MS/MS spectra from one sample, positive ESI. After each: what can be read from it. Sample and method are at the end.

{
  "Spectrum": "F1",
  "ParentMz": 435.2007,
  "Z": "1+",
  "peakList": [[181.086,100,"C10H13O3+"],[360.156,80,"C20H24O6+•"],[167.070,76,"C9H11O3+"],[189.091,70,"C12H13O2+"],[361.164,44,"C20H25O6+ (C3H6O2 lost)"],[417.154,42],[285.112,35,"C17H17O4+"],[193.049,35,"C10H9O4+"],[233.080,28,"C13H13O4+"],[317.137,26,"C18H21O5+"],[181.050,23,"C9H9O4+"],[346.140,22,"C19H22O6+•"],[315.123,22,"C18H19O5+"],[311.128,18],[343.153,14,"C20H23O5+ (C3H8O3 lost)"],[207.102,13,"C12H15O3+"],[359.148,13,"C20H23O6+ (C3H8O2 lost)"],[163.075,13,"C10H11O2+"],[161.060,12,"C10H9O2+"],[435.196,12],[209.080,12],[257.116,11],[157.065,11,"C11H9O+"],[151.075,11,"C9H11O2+"],[329.137,10,"C19H21O5+"],[153.054,10,"C8H9O3+"],[221.080,9,"C12H13O4+"],[177.054,9,"C10H9O3+"],[283.133,9,"C18H19O3+"],[253.085,9],[155.070,9,"C8H11O3+"],[137.060,8,"C8H9O2+"],[279.101,8],[283.095,8],[175.075,8,"C11H11O2+"],[149.060,7,"C9H9O2+"]]
}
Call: The ion is C23H31O8+. Confidence 0.99. RT = 4.5 min

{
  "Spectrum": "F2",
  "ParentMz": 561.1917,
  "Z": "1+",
  "peakList": [[237.075,100,"C12H13O5+"],[561.193,76,"precursor"],[201.036,8,"C6H10NaO6+"],[381.129,5,"C20H22NaO6+"],[185.042,4,"C6H10NaO5+"],[336.970,4],[336.936,3],[222.053,2],[183.065,2],[113.021,2],[370.670,2]]
}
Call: Ion C26H34NaO12+, likely [M+Na]+ of C26H34O12; structure open. Confidence 0.91. RT = 4.5 min

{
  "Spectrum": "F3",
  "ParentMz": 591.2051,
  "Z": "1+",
  "peakList": [[591.204,100,"precursor"],[201.037,27,"C6H10NaO6+"],[379.099,16,"C16H20NaO9+"],[185.042,11,"C6H10NaO5+"],[234.087,10,"C11H15NaO4+•"],[219.063,5,"C10H12NaO4+"],[113.021,5,"C3H6NaO3+"],[83.011,4,"C2H4NaO2+"],[363.103,3],[289.071,3,"C15H13O6+"],[466.135,2],[253.110,2],[183.836,2],[90.986,2]]
}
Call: Ion C27H36NaO13+, likely [M+Na]+ of C27H36O13; structure open. Confidence 0.99. RT = 4.5 min

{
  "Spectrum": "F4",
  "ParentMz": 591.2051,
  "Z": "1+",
  "peakList": [[591.204,100,"precursor"],[201.036,24,"C6H10NaO6+"],[379.099,14,"C16H20NaO9+"],[185.042,8,"C6H10NaO5+"],[234.086,7,"C11H15NaO4+•"],[113.021,4,"C3H6NaO3+"],[396.136,4],[219.062,4,"C10H12NaO4+"],[363.106,3,"C16H20NaO8+"],[381.130,2,"C20H22NaO6+"],[83.011,2,"C2H4NaO2+"],[411.140,2,"C21H24NaO7+"],[531.942,2],[437.510,2],[295.790,2],[381.458,2],[148.827,2],[68.971,1]]
}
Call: Ion C27H36NaO13+, likely [M+Na]+ of C27H36O13; structure open. Confidence 0.97. RT = 4.6 min

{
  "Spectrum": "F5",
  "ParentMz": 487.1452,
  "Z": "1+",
  "peakList": [[239.091,100,"C12H15O5+"],[221.080,31,"C12H13O4+"],[239.055,23,"C11H11O6+"],[211.097,4],[127.039,3],[109.028,2],[85.029,2]]
}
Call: The ion is best explained as C21H27O13+. RT = 4.6 min

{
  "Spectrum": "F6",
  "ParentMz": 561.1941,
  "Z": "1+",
  "peakList": [[561.193,100,"precursor"],[237.075,15,"C12H13O5+"],[201.037,15,"C6H10NaO6+"],[185.042,7,"C6H10NaO5+"],[381.130,7,"C20H22NaO6+"],[113.021,4,"C3H6NaO3+"],[201.053,3,"C10H10NaO3+"],[379.098,2],[363.105,2,"C16H20NaO8+"],[219.062,2,"C10H12NaO4+"],[204.075,1],[96.018,1],[95.010,1,"C3H4NaO2+"],[83.011,1,"C2H4NaO2+"],[184.034,1],[399.099,1],[233.925,1],[239.075,1,"C8H15O8+"],[535.072,1],[56.938,1],[51.027,1]]
}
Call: Ion C26H34NaO12+, likely [M+Na]+ of C26H34O12; structure open. Confidence 0.92. RT = 4.6 min

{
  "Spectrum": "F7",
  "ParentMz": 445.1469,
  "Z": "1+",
  "peakList": [[250.081,100,"C11H15NaO5+•"],[445.146,69,"precursor"],[189.052,16,"C9H10NaO3+"],[251.089,7,"C11H16NaO5+"],[415.135,4]]
}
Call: Ion C21H26NaO9+, likely [M+Na]+ of C21H26O9; structure open. Confidence 0.92. RT = 4.6 min.
Chance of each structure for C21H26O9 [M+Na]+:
- COc1cc(C(=O)C(CO)Oc2c(OC)cc(CC(O)CO)cc2OC)ccc1O (in silico) 0.11
- COc1cc(C(=O)C(CO)Oc2c(OC)cc(C(O)CCO)cc2OC)ccc1O (in silico) 0.05
- other 0.84

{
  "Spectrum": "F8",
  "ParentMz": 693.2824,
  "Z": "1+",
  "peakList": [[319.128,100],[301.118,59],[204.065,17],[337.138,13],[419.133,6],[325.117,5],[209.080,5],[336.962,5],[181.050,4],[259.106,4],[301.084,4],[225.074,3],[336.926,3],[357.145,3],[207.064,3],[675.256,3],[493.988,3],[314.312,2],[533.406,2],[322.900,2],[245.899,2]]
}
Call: No annotation. RT = 4.8 min

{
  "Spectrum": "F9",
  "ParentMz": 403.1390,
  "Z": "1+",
  "peakList": [[207.065,100,"C11H11O4+"],[151.039,40,"C8H7O3+"],[178.063,24,"C10H10O3+•"],[179.070,19,"C10H11O3+"],[196.072,16,"C10H12O4+•"],[209.080,10,"C11H13O4+"],[151.075,8,"C9H11O2+"],[148.052,8],[181.049,8,"C9H9O4+"],[135.080,8,"C9H11O+"],[403.136,7,"precursor"],[153.055,6,"C8H9O3+"],[336.959,6],[119.049,5,"C8H7O+"],[91.055,5,"C7H7+"],[195.065,5,"C10H11O4+"],[167.070,4,"C9H11O3+"],[336.994,4],[373.128,4],[191.071,4],[137.060,4],[301.889,3],[275.014,3],[298.190,3],[378.711,3],[208.759,3],[216.855,2],[50.939,2],[59.997,2],[52.068,2]]
}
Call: Ion C21H23O8+, likely [M+H]+ of C21H22O8; structure open. Confidence 0.87. RT = 4.8 min.
Chance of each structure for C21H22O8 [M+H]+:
- COc1cc(C(=O)C(CO)Oc2c(OC)cc(C=CC=O)cc2OC)ccc1O (in silico) 0.12
- other 0.88

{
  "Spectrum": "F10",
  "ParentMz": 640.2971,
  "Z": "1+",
  "peakList": [[331.153,100,"C19H23O5+"],[287.128,35,"C17H19O4+"],[83.050,34,"C5H7O+"],[313.143,32,"C19H21O4+"],[343.154,26,"C20H23O5+"],[151.075,23,"C9H11O2+"],[127.039,22,"C6H7O3+"],[145.049,19,"C6H9O4+"],[245.101,18,"C11H17O6+"],[421.164,14],[101.060,13,"C5H9O2+"],[137.060,12,"C8H9O2+"],[97.029,12,"C5H5O2+"],[177.091,12,"C11H13O2+"],[85.029,11,"C4H5O2+"],[189.091,10,"C12H13O2+"],[163.075,9,"C10H11O2+"],[397.165,8],[255.101,8,"C16H15O3+"],[161.059,7,"C10H9O2+"],[299.126,7],[285.111,7,"C17H17O4+"],[227.090,7],[109.029,7,"C6H5O2+"],[371.188,6],[215.091,6,"C10H15O5+"],[311.126,6],[187.060,5,"C8H11O5+"],[55.055,5,"C4H7+"],[209.081,5,"C11H13O4+"],[119.070,5,"C5H11O3+"],[560.002,4],[367.152,4],[59.050,3]]
}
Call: Ion C31H46NO13+, likely [M+NH4]+ of C31H42O13; structure open. Likely class: 2-arylbenzofuran flavonoids. Confidence 0.99. RT = 4.9 min

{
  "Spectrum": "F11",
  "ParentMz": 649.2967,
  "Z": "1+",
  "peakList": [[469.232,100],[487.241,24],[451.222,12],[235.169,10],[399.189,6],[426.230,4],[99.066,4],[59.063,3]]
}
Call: Not annotated. RT = 5.1 min

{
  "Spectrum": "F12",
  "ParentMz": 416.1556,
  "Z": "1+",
  "peakList": [[127.039,100,"C6H7O3+"],[85.029,68,"C4H5O2+"],[145.049,60,"C6H9O4+"],[105.018,36,"C3H5O4+"],[159.029,35,"C6H7O5+"],[97.029,30,"C5H5O2+"],[109.029,24,"C6H5O2+"],[231.049,20,"C9H11O7+"],[99.044,12,"C5H7O2+"],[87.008,11,"C3H3O3+"],[69.034,10,"C4H5O+"],[337.025,7],[108.045,6],[81.034,6,"C5H5O+"],[336.991,5],[73.029,4,"C3H5O2+"],[82.866,4],[151.076,4,"C9H11O2+"],[213.038,4],[177.039,4],[230.065,3],[259.920,3],[190.974,3]]
}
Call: Ion C18H26NO10+, likely [M+NH4]+ of C18H22O10; structure open. Confidence 0.99. RT = 5.2 min

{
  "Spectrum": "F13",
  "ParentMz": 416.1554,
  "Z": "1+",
  "peakList": [[127.039,100,"C6H7O3+"],[85.029,67,"C4H5O2+"],[145.049,61,"C6H9O4+"],[105.018,38,"C3H5O4+"],[159.029,30,"C6H7O5+"],[97.029,26,"C5H5O2+"],[109.029,24,"C6H5O2+"],[231.049,22,"C9H11O7+"],[99.044,13,"C5H7O2+"],[69.034,11,"C4H5O+"],[87.008,8,"C3H3O3+"],[81.034,7,"C5H5O+"],[336.997,5],[108.044,5],[337.036,5],[248.077,5,"C9H14NO7+"],[147.029,4,"C5H7O5+"],[73.029,4,"C3H5O2+"],[57.034,4,"C3H5O+"],[213.039,4],[230.066,3],[175.075,3],[55.019,3],[126.055,3],[198.951,2],[348.835,2],[249.059,2],[56.952,2],[181.148,2],[82.869,2]]
}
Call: Ion C18H26NO10+, likely [M+NH4]+ of C18H22O10; structure open. Confidence 0.99. RT = 5.3 min

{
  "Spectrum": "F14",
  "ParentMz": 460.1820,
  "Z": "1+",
  "peakList": [[195.101,100,"C11H15O3+"],[127.039,63,"C6H7O3+"],[85.029,38,"C4H5O2+"],[145.050,30,"C6H9O4+"],[163.075,27,"C10H11O2+"],[105.018,24,"C3H5O4+"],[159.029,23,"C6H7O5+"],[337.039,22],[109.029,19,"C6H5O2+"],[97.029,15,"C5H5O2+"],[231.049,9],[235.169,9,"C15H23O2+"],[108.045,8],[99.044,8,"C5H7O2+"],[69.034,7,"C4H5O+"],[248.076,7,"C9H14NO7+"],[337.000,7],[216.000,6,"C3H6NO10+"],[93.973,6],[145.932,6],[81.034,5,"C5H5O+"]]
}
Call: Ion C20H30NO11+, likely [M+NH4]+ of C20H26O11; structure open. Confidence 0.96. RT = 5.4 min.
Chance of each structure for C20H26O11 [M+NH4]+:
- C=CCc1cc(OC)c(OC2OC(COC(=O)CC(=O)O)C(O)C(O)C2O)c(OC)c1 (in silico) 0.11
- other 0.89

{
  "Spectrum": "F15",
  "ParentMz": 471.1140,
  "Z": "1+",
  "peakList": [[223.060,100,"C11H11O5+"],[127.039,16,"C6H7O3+"],[85.029,10,"C4H5O2+"],[109.028,9,"C6H5O2+"],[159.028,7,"C6H7O5+"],[105.018,4,"C3H5O4+"],[97.029,3],[145.049,3],[81.034,3],[69.034,3],[337.070,2],[231.050,2],[99.044,2]]
}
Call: The ion is C20H23O13+. Another ion of the same compound would help confirm this. Confidence 0.97. RT = 5.4 min

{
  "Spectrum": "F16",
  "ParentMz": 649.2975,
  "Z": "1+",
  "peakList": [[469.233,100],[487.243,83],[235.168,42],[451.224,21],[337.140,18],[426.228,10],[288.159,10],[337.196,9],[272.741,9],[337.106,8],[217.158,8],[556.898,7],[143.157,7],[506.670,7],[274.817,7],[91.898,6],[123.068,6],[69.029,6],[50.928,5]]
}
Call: Not annotated. RT = 5.9 min

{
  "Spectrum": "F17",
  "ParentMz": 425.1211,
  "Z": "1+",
  "peakList": [[230.054,100,"C11H11NaO4+•"],[425.120,50,"precursor"],[337.154,11],[218.055,8],[201.053,8,"C10H10NaO3+"],[337.117,6],[187.036,5,"C9H8NaO3+"],[250.045,5],[155.948,4],[57.009,2],[56.896,2],[56.899,2]]
}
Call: Ion C21H22NaO8+, likely [M+Na]+ of C21H22O8; structure open. Likely class: Organooxygen compounds. Confidence 0.95. RT = 5.9 min.
Chance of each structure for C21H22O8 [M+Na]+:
- COc1cc(C(=O)C(CO)Oc2c(OC)cc(C=CC=O)cc2OC)ccc1O (in silico) 0.20
- other 0.80

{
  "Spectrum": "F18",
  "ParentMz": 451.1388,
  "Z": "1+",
  "peakList": [[313.070,100,"C17H13O6+"],[433.128,30,"C25H21O7+ (H2O lost)"],[187.039,24,"C11H7O3+"],[265.086,23,"C17H13O3+"],[331.080,11,"C17H15O7+"],[271.060,10,"C15H11O5+"],[153.018,8,"C7H5O4+"],[339.086,7,"C19H15O6+"],[237.091,7,"C16H13O2+"],[295.059,6,"C17H11O5+"],[337.159,5],[337.195,5],[283.096,5,"C17H15O4+"],[195.028,4,"C9H7O5+"],[107.049,4],[169.050,4],[185.059,4],[247.075,4],[229.049,3],[84.053,2],[139.874,2],[74.064,2]]
}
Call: The ion is C25H23O8+. Confidence 0.97. RT = 6.3 min

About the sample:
Species: Aloiampelos ciliaris
MS platform: Orbitrap Fusion
Material: stem
Setting: botanical garden, adult live plants
Study: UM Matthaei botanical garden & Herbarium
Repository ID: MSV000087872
